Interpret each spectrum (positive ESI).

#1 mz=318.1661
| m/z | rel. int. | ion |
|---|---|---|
| 229.1183 | 17 | C10H17N2O4+ (C3H7NO2 lost) |
| 203.1393 | 3 |  |
| 202.1273 | 10 |  |
| 201.1238 | 100 | C9H17N2O3+ (C4H7NO3 lost) |
| 186.0875 | 2 |  |
| 184.0971 | 5 | C9H14NO3+ (C4H10N2O3 lost) |
| 183.1132 | 10 | C9H15N2O2+ (C4H9NO4 lost) |
| 174.1125 | 2 |  |
| 158.0928 | 4 |  |
| 156.1020 | 5 | C8H14NO2+ (C5H10N2O4 lost) |
| 141.1025 | 6 | C7H13N2O+ (C6H11NO5 lost) |
| 141.0660 | 2 |  |
| 138.0917 | 3 |  |
| 133.0612 | 2 |  |
| 90.0549 | 2 |  |
| 88.0393 | 6 | C3H6NO2+ |
| 86.0965 | 41 | C5H12N+ |
| 84.0810 | 2 |  |
| 72.0811 | 3 |  |
| 70.0655 | 3 |  |
Interpretation: Likely formula C13H23N3O6 ([M+H]+, ion C13H24N3O6+). Class: Polypeptides. Observed at 0.7 min.
Possible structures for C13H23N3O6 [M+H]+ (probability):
- Asp-Leu-Ala, CC(C)CC(NC(=O)C(N)CC(=O)O)C(=O)NC(C)C(=O)O 12%
- Asp-Ile-Ala, CCC(C)C(NC(=O)C(N)CC(=O)O)C(=O)NC(C)C(=O)O 7%
- other 81%

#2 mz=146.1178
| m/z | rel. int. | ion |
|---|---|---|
| 146.1178 | 100 | precursor |
| 130.0865 | 3 | C6H12NO2+ (CH4 lost) |
| 130.0501 | 16 |  |
| 128.1072 | 11 | C7H14NO+ (H2O lost) |
| 102.0550 | 14 | C4H8NO2+ (C3H8 lost) |
| 88.0475 | 4 |  |
| 87.0441 | 77 | C4H7O2+ (C3H9N lost) |
| 86.0965 | 11 | C5H12N+ (C2H4O2 lost) |
| 84.0809 | 7 | C5H10N+ (C2H6O2 lost) |
| 84.0445 | 47 | C4H6NO+ (C3H10O lost) |
| 72.0810 | 2 |  |
| 72.0446 | 2 |  |
| 60.0812 | 41 | C3H10N+ (C4H6O2 lost) |
Interpretation: Composition C7H16NO2+; not identified further. Observed at 0.3 min.

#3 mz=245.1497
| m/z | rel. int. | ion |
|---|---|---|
| 245.1496 | 100 | precursor |
| 229.1334 | 3 |  |
| 229.0631 | 4 |  |
| 227.1028 | 3 |  |
| 184.0970 | 5 | C9H14NO3+ (C2H7NO lost) |
| 181.0611 | 6 |  |
| 143.1180 | 3 | C7H15N2O+ (C4H6O3 lost) |
| 142.1231 | 4 | C8H16NO+ (C3H5NO3 lost) |
| 140.0709 | 5 | C7H10NO2+ (C4H11NO2 lost) |
| 132.0658 | 23 | C5H10NO3+ (C6H11NO lost) |
| 130.0501 | 7 | C5H8NO3+ (C6H13NO lost) |
| 121.0650 | 9 | C8H9O+ (C3H12N2O3 lost) |
| 118.0864 | 16 | C5H12NO2+ (C6H9NO2 lost) |
| 116.0707 | 9 | C5H10NO2+ (C6H11NO2 lost) |
| 100.0758 | 7 | C5H10NO+ (C6H11NO3 lost) |
| 99.0442 | 4 | C5H7O2+ (C6H14N2O2 lost) |
| 86.0965 | 20 | C5H12N+ (C6H9NO4 lost) |
| 86.0601 | 4 | C4H8NO+ (C7H13NO3 lost) |
| 84.0809 | 14 | C5H10N+ (C6H11NO4 lost) |
| 84.0445 | 13 | C4H6NO+ (C7H15NO3 lost) |
| 72.0810 | 35 | C4H10N+ (C7H11NO4 lost) |
| 70.0654 | 18 | C4H8N+ (C7H13NO4 lost) |
Interpretation: Likely formula C11H20N2O4 ([M+H]+, ion C11H21N2O4+). Class: Carboxylic acids and derivatives. Observed at 0.5 min.
Possible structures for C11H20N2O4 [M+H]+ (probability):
- CC(C)CC(N)C(=O)N1CC(O)CC1C(=O)O 11%
- other 89%

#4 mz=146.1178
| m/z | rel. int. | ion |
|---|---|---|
| 146.1177 | 100 | precursor |
| 130.0865 | 11 | C6H12NO2+ (CH4 lost) |
| 130.0501 | 15 |  |
| 129.1102 | 2 |  |
| 128.1072 | 15 | C7H14NO+ (H2O lost) |
| 128.0195 | 2 |  |
| 123.9645 | 35 |  |
| 105.9539 | 9 |  |
| 102.0550 | 13 | C4H8NO2+ (C3H8 lost) |
| 100.1120 | 3 | C6H14N+ (CH2O2 lost) |
| 100.0757 | 10 | C5H10NO+ (C2H6O lost) |
| 88.0475 | 3 |  |
| 87.0997 | 2 |  |
| 87.0441 | 69 | C4H7O2+ (C3H9N lost) |
| 86.0965 | 15 | C5H12N+ (C2H4O2 lost) |
| 84.0809 | 23 | C5H10N+ (C2H6O2 lost) |
| 84.0445 | 39 | C4H6NO+ (C3H10O lost) |
| 76.0395 | 2 |  |
| 72.0810 | 5 | C4H10N+ (C3H6O2 lost) |
| 72.0447 | 2 |  |
| 64.9276 | 5 |  |
| 60.0812 | 39 | C3H10N+ (C4H6O2 lost) |
Interpretation: Composition C7H16NO2+; not identified further. Observed at 0.6 min.

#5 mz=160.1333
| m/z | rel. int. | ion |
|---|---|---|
| 160.1332 | 100 | precursor |
| 142.1228 | 2 | C8H16NO+ (H2O lost) |
| 142.0865 | 1 |  |
| 114.0915 | 1 |  |
| 113.9638 | 2 |  |
| 103.0390 | 4 |  |
| 102.0914 | 1 |  |
| 102.0631 | 2 |  |
| 101.0598 | 38 | C5H9O2+ (C3H9N lost) |
| 86.0965 | 4 | C5H12N+ (C3H6O2 lost) |
| 85.0285 | 1 |  |
| 84.0808 | 1 |  |
| 83.0492 | 3 | C5H7O+ (C3H11NO lost) |
| 72.0810 | 1 |  |
| 70.0654 | 1 |  |
| 60.0812 | 31 | C3H10N+ (C5H8O2 lost) |
| 59.0496 | 1 |  |
| 55.0547 | 9 | C4H7+ (C4H11NO2 lost) |
Interpretation: Composition C8H18NO2+; not identified further. Observed at 0.3 min.

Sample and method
Species: Homo sapiens
Mass spectrometer: Q Exactive
Study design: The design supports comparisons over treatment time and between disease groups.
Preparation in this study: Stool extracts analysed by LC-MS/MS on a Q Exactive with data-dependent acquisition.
Sample: material: feces; time: week 14; clinical group: Crohn's disease
Dataset: Untargeted Metabolomics Samples UCSD
